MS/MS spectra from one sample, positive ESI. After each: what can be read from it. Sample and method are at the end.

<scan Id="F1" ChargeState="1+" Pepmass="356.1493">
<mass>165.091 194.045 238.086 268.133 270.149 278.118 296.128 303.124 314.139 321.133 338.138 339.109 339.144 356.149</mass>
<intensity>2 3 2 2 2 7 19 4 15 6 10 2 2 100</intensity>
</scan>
Composition C20H22NO5+; not identified further. Another ion of the same compound would help confirm this. Elutes at 195 s.

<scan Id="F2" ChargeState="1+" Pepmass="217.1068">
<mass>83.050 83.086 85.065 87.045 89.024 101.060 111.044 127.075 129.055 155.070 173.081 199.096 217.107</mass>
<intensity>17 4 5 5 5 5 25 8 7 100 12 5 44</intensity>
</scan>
C10H17O5+; most likely C10H16O5 as [M+H]+. No structure assigned. Elutes at 199 s.
Candidates, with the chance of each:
- Lactone G (AA-DEG), O=C1CCCCC(=O)OCCOCCO1 as [M+H]+ (0.30)
- bis(2-hydroxyethyl) hexanedioate, O=C(CCCCC(=O)OCCO)OCCO as [M+H-H2O]+ (0.14)
- something else (0.56)

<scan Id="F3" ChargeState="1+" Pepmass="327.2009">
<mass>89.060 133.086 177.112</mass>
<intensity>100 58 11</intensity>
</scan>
Composition C14H31O8+; not identified further. Elutes at 199 s.

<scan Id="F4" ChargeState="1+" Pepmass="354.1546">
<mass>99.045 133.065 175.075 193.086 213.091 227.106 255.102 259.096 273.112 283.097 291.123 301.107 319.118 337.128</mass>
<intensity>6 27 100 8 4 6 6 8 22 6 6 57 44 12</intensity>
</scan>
Composition C17H24NO7+; not identified further. Elutes at 200 s.

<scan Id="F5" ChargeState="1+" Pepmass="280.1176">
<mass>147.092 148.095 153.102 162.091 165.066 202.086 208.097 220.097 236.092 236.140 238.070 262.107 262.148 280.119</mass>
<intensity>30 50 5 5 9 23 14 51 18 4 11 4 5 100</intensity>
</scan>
Composition C14H18NO5+; not identified further. Elutes at 201 s.

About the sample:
Source given for the study: environmental samples
Acquired on: Q Exactive
Preparation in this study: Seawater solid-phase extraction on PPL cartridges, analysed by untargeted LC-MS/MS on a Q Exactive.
Extract: PPL solid-phase extraction
Material: coastal sea water DOM
Project: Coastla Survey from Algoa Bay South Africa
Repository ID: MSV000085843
